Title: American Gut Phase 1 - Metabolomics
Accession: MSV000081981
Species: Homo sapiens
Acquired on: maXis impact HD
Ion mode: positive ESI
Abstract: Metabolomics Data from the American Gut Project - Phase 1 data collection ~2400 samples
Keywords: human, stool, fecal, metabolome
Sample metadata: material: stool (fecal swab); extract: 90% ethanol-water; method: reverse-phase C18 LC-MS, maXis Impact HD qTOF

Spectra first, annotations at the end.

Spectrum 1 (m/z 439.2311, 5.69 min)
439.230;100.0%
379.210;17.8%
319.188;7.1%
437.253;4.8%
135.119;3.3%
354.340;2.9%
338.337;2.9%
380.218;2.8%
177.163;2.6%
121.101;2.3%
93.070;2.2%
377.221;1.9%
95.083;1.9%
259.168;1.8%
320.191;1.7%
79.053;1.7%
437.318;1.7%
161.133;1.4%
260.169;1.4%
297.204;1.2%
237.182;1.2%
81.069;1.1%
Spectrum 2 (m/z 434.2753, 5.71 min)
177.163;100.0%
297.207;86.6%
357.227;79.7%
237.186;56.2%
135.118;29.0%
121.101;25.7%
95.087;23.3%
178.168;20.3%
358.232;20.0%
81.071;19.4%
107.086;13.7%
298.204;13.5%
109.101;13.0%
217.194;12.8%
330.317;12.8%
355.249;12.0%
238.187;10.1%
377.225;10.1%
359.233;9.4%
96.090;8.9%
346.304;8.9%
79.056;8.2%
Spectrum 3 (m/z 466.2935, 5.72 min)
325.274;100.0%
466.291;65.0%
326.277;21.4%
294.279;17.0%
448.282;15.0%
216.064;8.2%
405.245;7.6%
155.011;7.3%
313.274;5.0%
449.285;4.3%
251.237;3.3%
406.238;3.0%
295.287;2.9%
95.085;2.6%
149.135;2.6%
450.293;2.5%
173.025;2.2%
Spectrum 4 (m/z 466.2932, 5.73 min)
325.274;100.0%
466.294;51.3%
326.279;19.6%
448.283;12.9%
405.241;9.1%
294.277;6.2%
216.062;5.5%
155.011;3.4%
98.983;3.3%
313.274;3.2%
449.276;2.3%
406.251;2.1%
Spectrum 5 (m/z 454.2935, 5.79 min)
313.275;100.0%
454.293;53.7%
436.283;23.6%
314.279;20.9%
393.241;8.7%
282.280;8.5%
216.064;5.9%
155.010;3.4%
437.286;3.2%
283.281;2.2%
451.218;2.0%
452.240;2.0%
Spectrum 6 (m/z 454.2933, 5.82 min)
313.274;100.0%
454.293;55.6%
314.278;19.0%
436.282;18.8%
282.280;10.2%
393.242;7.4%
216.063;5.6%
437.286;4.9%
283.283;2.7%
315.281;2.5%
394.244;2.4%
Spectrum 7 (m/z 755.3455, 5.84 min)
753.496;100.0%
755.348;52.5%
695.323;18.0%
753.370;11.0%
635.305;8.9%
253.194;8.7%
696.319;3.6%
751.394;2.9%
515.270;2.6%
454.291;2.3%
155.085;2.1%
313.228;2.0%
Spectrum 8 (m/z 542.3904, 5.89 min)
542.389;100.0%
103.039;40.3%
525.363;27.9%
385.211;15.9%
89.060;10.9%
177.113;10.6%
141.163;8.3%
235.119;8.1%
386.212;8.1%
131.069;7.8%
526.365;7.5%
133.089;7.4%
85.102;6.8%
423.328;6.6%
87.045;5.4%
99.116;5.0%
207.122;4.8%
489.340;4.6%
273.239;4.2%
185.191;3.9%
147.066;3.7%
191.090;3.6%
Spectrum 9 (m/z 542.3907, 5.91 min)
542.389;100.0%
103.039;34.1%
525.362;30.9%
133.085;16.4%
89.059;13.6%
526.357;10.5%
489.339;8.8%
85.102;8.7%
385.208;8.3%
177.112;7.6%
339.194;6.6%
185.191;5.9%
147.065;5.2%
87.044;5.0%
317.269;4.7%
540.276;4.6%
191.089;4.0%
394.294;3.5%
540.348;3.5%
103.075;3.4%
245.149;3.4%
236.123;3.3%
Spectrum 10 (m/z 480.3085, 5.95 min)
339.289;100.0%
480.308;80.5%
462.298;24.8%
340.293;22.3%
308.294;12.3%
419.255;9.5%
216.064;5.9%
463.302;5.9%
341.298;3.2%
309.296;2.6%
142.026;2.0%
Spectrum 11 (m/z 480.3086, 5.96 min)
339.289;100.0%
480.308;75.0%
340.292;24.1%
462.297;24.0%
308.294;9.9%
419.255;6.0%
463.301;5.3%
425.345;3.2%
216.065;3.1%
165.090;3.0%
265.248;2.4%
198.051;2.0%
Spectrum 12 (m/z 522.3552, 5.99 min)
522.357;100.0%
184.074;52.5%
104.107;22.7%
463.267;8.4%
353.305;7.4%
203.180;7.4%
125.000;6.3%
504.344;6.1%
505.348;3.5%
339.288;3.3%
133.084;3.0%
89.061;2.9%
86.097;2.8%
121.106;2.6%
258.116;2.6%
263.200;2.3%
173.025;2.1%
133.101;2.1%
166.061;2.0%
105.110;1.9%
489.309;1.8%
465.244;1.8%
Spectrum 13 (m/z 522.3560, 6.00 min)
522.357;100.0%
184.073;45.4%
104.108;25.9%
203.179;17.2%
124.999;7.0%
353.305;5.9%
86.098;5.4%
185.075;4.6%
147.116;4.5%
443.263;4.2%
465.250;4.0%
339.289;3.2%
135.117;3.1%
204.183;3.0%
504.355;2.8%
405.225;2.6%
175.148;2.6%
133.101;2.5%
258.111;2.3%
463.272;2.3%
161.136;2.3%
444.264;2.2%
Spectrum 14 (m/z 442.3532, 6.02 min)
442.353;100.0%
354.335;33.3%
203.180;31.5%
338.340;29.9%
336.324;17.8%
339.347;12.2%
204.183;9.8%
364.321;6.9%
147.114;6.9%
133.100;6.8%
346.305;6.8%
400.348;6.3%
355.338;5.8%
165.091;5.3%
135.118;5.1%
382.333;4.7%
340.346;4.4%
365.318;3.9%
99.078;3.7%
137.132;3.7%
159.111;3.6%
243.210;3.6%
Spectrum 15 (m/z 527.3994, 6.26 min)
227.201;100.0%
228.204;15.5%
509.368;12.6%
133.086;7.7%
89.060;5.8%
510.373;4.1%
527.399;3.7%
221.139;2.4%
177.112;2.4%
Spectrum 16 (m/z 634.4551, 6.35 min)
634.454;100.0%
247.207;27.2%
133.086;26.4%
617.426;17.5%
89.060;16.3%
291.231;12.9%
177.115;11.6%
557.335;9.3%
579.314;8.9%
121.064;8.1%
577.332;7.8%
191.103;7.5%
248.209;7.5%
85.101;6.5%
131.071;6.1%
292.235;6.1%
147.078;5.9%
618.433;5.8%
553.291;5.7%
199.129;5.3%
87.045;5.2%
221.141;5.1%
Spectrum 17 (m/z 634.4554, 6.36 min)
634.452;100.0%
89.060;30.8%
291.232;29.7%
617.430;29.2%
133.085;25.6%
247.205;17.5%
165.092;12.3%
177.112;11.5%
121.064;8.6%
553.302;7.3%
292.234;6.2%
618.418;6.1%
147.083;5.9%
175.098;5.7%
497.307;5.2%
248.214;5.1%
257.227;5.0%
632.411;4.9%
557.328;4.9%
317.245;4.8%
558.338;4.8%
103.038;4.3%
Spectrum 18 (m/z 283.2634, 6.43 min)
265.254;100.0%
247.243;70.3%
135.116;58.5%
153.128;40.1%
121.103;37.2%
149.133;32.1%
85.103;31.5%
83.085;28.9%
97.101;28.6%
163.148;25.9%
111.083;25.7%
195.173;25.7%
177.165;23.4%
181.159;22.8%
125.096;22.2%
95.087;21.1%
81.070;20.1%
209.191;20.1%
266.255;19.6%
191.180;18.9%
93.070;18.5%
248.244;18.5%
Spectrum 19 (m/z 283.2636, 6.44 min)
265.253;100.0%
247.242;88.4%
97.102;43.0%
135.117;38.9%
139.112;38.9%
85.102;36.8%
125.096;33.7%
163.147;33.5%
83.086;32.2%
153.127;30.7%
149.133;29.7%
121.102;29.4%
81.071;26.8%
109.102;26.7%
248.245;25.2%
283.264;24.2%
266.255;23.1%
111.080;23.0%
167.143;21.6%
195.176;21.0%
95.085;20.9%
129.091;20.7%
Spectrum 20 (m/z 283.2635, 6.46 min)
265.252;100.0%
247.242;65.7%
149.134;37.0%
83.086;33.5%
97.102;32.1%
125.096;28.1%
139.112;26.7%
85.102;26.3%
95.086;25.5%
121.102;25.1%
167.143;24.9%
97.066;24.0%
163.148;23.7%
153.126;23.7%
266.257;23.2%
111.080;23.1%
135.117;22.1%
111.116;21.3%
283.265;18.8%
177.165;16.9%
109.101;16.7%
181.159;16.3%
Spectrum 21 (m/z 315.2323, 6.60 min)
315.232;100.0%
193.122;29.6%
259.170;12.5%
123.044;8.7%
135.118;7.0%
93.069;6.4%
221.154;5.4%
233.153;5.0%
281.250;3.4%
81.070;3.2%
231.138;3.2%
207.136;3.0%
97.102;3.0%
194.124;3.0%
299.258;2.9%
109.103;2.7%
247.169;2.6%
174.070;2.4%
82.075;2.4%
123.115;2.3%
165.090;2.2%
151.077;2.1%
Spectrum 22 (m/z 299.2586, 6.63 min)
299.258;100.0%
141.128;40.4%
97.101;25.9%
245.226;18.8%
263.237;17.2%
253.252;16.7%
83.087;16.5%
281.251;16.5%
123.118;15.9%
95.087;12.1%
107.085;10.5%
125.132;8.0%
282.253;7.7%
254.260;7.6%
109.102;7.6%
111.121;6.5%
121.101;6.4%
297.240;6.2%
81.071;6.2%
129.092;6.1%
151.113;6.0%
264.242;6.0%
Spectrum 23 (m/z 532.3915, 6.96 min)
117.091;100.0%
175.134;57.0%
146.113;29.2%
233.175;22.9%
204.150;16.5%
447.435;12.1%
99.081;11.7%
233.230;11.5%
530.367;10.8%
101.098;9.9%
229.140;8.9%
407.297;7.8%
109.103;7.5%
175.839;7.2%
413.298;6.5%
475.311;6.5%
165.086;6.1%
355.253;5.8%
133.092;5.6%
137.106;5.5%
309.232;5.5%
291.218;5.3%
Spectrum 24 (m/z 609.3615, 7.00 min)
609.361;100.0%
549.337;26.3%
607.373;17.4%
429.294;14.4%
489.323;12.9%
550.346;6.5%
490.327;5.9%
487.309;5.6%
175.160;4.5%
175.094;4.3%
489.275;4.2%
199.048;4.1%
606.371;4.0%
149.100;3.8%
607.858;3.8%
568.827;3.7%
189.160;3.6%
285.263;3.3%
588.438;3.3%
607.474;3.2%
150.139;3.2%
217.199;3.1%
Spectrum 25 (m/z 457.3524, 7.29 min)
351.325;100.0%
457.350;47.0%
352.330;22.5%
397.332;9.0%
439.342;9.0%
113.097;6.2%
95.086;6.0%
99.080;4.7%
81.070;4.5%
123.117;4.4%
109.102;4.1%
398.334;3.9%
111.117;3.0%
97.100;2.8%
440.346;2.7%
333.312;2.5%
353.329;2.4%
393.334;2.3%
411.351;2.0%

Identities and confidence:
1 (439.2311): C21H36NaO8+; most likely C21H36O8 as [M+Na]+. No structure assigned. Likely class: Carboxylic acids and derivatives.
Annotated peaks: 439.230 C21H36NaO8+ (precursor); 259.168 C15H24NaO2+; 237.182 C13H26NaO2+; 177.163 C13H21+; 161.133 C12H17+; 121.101 C9H13+; 93.070 C7H9+; 81.069 C6H9+; 79.053 C6H7+
2 (434.2753): C21H40NO8+; most likely C21H36O8 as [M+NH4]+. No structure assigned. Likely class: Carboxylic acids and derivatives.
Annotated peaks: 357.227 C19H33O6+ (C2H7NO2 lost); 355.249 C20H35O5+ (CH5NO3 lost); 297.207 C17H29O4+; 237.186 C15H25O2+; 217.194 C16H25+; 177.163 C13H21+; 121.101 C9H13+; 109.101 C8H13+; 107.086 C8H11+
Chance of each structure for C21H36O8 [M+NH4]+: [7-acetyloxy-4,4-bis(3-acetyloxypropyl)heptyl] acetate, CC(=O)OCCCC(CCCOC(C)=O)(CCCOC(C)=O)CCCOC(C)=O: 0.07; [(2S,3S,4R)-2,3,4-triacetyloxytridecyl] acetate, CCCCCCCCCC(OC(C)=O)C(OC(C)=O)C(COC(C)=O)OC(C)=O: 0.05; not listed: 0.88
3 (466.2935): [M+H]+ of LPE 17:1, C22H44NO7P (rule-based lipid annotation).
Annotated peaks: 466.291 C22H45NO7P+ (precursor); 448.282 C22H43NO6P+ (H2O lost); 325.274 C20H37O3+; 313.274 C19H37O3+; 294.279 C19H36NO+; 216.064 C5H15NO6P+; 155.011 C3H8O5P+
4 (466.2932): Level 3: LPE 17:1 | C22H44NO7P | [M+H]+.
Annotated peaks: 466.294 C22H45NO7P+ (precursor); 448.283 C22H43NO6P+ (H2O lost); 405.241 C20H38O6P+ (C2H7NO lost); 325.274 C20H37O3+; 294.277 C19H36NO+; 216.062 C5H15NO6P+
5 (454.2935): [M+H]+ of LPE 16:0, C21H44NO7P (rule-based lipid annotation).
Annotated peaks: 454.293 C21H45NO7P+ (precursor); 436.283 C21H43NO6P+ (H2O lost); 393.241 C19H38O6P+ (C2H7NO lost); 313.275 C19H37O3+; 282.280 C18H36NO+; 216.064 C5H15NO6P+
6 (454.2933): [M+H]+ of LPE 16:0, C21H44NO7P (rule-based lipid annotation).
Annotated peaks: 454.293 C21H45NO7P+ (precursor); 436.282 C21H43NO6P+ (H2O lost); 393.242 C19H38O6P+ (C2H7NO lost); 313.274 C19H37O3+; 282.280 C18H36NO+; 216.063 C5H15NO6P+
7 (755.3455): Not annotated.
8 (542.3904): Ion formula C26H56NO10+; adduct and structure open.
Annotated peaks: 542.389 C26H56NO10+ (precursor); 525.363 C26H53O10+ (NH3 lost); 489.340 C26H49O8+ (2 H2O + NH3 lost); 423.328 C22H47O7+; 235.119 C13H17NO3+•; 207.122 C9H19O5+; 191.090 C8H15O5+; 177.113 C8H17O4+; 141.163 C10H21+; 131.069 C6H11O3+; 103.039 C4H7O3+; 89.060 C4H9O2+
9 (542.3907): Ion formula C26H56NO10+; adduct and structure open.
Annotated peaks: 542.389 C26H56NO10+ (precursor); 526.357 C25H52NO10+ (CH4 lost); 525.362 C26H53O10+ (NH3 lost); 489.339 C26H49O8+ (2 H2O + NH3 lost); 394.294 C23H40NO4+; 385.208 C16H33O10+; 317.269 C18H37O4+; 177.112 C8H17O4+; 147.065 C6H11O4+; 103.075 C5H11O2+; 103.039 C4H7O3+; 89.059 C4H9O2+; 87.044 C4H7O2+; 85.102 C6H13+
10 (480.3085): lysophosphatidylethanolamine; LPE 18:1; C23H46NO7P; [M+H]+.
Annotated peaks: 480.308 C23H47NO7P+ (precursor); 462.298 C23H45NO6P+ (H2O lost); 419.255 C21H40O6P+ (C2H7NO lost); 339.289 C21H39O3+; 308.294 C20H38NO+
11 (480.3086): Lipid: LPE 18:1 (C23H46NO7P, [M+H]+).
Annotated peaks: 480.308 C23H47NO7P+ (precursor); 462.297 C23H45NO6P+ (H2O lost); 419.255 C21H40O6P+ (C2H7NO lost); 339.289 C21H39O3+; 308.294 C20H38NO+
12 (522.3552): lysophosphatidylcholine; LPC 18:1; C26H52NO7P; [M+H]+.
Annotated peaks: 522.357 C26H53NO7P+ (precursor); 504.344 C26H51NO6P+ (H2O lost); 353.305 C22H41O3+; 339.288 C21H39O3+; 263.200 C17H27O2+; 203.180 C15H23+; 184.074 C5H15NO4P+; 125.000 C2H6O4P+; 104.107 C5H14NO+; 86.097 C5H12N+
13 (522.3560): lysophosphatidylcholine; LPC 18:1; C26H52NO7P; [M+H]+.
Annotated peaks: 522.357 C26H53NO7P+ (precursor); 353.305 C22H41O3+; 339.289 C21H39O3+; 203.179 C15H23+; 184.073 C5H15NO4P+; 175.148 C13H19+; 147.116 C11H15+; 135.117 C10H15+; 124.999 C2H6O4P+; 104.108 C5H14NO+
14 (442.3532): Tentative composition C25H48NO5+.
Annotated peaks: 442.353 C25H48NO5+ (precursor); 364.321 C23H42NO2+ (C2H6O3 lost); 354.335 C22H44NO2+ (C3H4O3 lost); 338.340 C22H44NO+; 336.324 C22H42NO+; 243.210 C18H27+; 203.180 C15H23+; 165.091 C10H13O2+; 137.132 C10H17+
15 (527.3994): No annotation.
16 (634.4551): Ion formula C33H64NO10+; adduct and structure open.
Annotated peaks: 634.454 C33H64NO10+ (precursor); 617.426 C33H61O10+ (NH3 lost); 291.231 C19H31O2+; 247.207 C17H27O+; 221.141 C13H19NO2+•; 177.115 C11H15NO+•; 131.071 C6H11O3+; 121.064 C8H9O+; 89.060 C4H9O2+; 85.101 C6H13+
17 (634.4554): Nonoxynol-9, CCCCCCCCCc1ccc(OCCOCCOCCOCCOCCOCCOCCOCCOCCO)cc1 or a close isomer (C33H60O10, [M+NH4]+).
Annotated peaks: 634.452 C33H64NO10+ (precursor); 618.418 C32H60NO10+ (CH4 lost); 291.232 C19H31O2+; 257.227 C19H29+; 248.214 C17H28O+•; 247.205 C17H27O+; 177.112 C8H17O4+; 121.064 C8H9O+; 103.038 C4H7O3+; 89.060 C4H9O2+
Chance of each structure for C33H60O10 [M+NH4]+: Nonoxynol-9, CCCCCCCCCc1ccc(OCCOCCOCCOCCOCCOCCOCCOCCOCCO)cc1: 0.42; CCCCCCC(C)(C)c1ccc(OCCOCCOCCOCCOCCOCCOCCOCCOCCO)cc1: 0.08; CCC(C)CC(C)(CC)c1ccc(OCCOCCOCCOCCOCCOCCOCCOCCOCCO)cc1: 0.04; not listed: 0.46
18 (283.2634): Ion formula C18H35O2+; adduct and structure open. Likely class: Fatty Acyls.
Annotated peaks: 265.254 C18H33O+ (H2O lost); 247.243 C18H31+ (2 H2O lost); 209.191 C14H25O+ (C4H10O lost); 195.173 C13H23O+ (C5H12O lost); 181.159 C12H21O+; 153.128 C10H17O+; 149.133 C11H17+; 135.116 C10H15+; 125.096 C8H13O+; 97.101 C7H13+; 93.070 C7H9+; 83.085 C6H11+; 81.070 C6H9+
19 (283.2636): Ion formula C18H35O2+; adduct and structure open.
Annotated peaks: 283.264 C18H35O2+ (precursor); 265.253 C18H33O+ (H2O lost); 247.242 C18H31+ (2 H2O lost); 167.143 C11H19O+; 153.127 C10H17O+; 149.133 C11H17+; 139.112 C9H15O+; 135.117 C10H15+; 129.091 C7H13O2+; 125.096 C8H13O+; 111.080 C7H11O+; 109.102 C8H13+; 97.102 C7H13+; 95.085 C7H11+; 85.102 C6H13+; 83.086 C6H11+
20 (283.2635): Ion formula C18H35O2+; adduct and structure open.
Annotated peaks: 283.265 C18H35O2+ (precursor); 265.252 C18H33O+ (H2O lost); 247.242 C18H31+ (2 H2O lost); 181.159 C12H21O+; 167.143 C11H19O+; 153.126 C10H17O+; 139.112 C9H15O+; 135.117 C10H15+; 125.096 C8H13O+; 111.116 C8H15+; 111.080 C7H11O+; 109.101 C8H13+; 97.102 C7H13+; 95.086 C7H11+; 85.102 C6H13+; 83.086 C6H11+
21 (315.2323): C21H31O2+; most likely C21H30O2 as [M+H]+. No structure assigned.
Annotated peaks: 315.232 C21H31O2+ (precursor); 259.170 C17H23O2+ (C4H8 lost); 247.169 C16H23O2+ (C5H8 lost); 233.153 C15H21O2+ (C6H10 lost); 231.138 C15H19O2+ (C6H12 lost); 221.154 C14H21O2+ (C7H10 lost); 193.122 C12H17O2+; 165.090 C10H13O2+; 123.044 C7H7O2+; 97.102 C7H13+; 93.069 C7H9+; 81.070 C6H9+
Chance of each structure for C21H30O2 [M+H]+: Cannabidiol, C=C(C)C1CCC(C)=CC1c1c(O)cc(CCCCC)cc1O: 0.17; delta9-Tetrahydrocannabinol, CCCCCc1cc(O)c2c(c1)OC(C)(C)C1CCC(C)=CC21: 0.15; Abnormal cannabidiol, C=C(C)C1CCC(C)=CC1c1c(O)cc(O)cc1CCCCC: 0.08; Isotetrahydrocannabinol, C=C(C)C1CCC2(C)CC1c1c(O)cc(CCCCC)cc1O2: 0.06; CC=CC1CCC(C)=CC1c1c(O)cc(CCCCC)cc1O: 0.04; not listed: 0.50
22 (299.2586): Ion formula C18H35O3+; adduct and structure open.
Annotated peaks: 299.258 C18H35O3+ (precursor); 263.237 C18H31O+ (2 H2O lost); 253.252 C17H33O+ (CH2O2 lost); 245.226 C18H29+ (3 H2O lost); 141.128 C9H17O+; 129.092 C7H13O2+; 125.132 C9H17+; 121.101 C9H13+; 109.102 C8H13+; 107.085 C8H11+; 97.101 C7H13+
23 (532.3915): No confident match or formula.
24 (609.3615): Unassigned.
25 (457.3524): C26H49O6+; most likely C26H48O6 as [M+H]+. No structure assigned.
Annotated peaks: 457.350 C26H49O6+ (precursor); 439.342 C26H47O5+ (H2O lost); 397.332 C24H45O4+ (C2H4O2 lost); 351.325 C23H43O2+; 123.117 C9H15+; 109.102 C8H13+; 99.080 C6H11O+; 95.086 C7H11+; 81.070 C6H9+
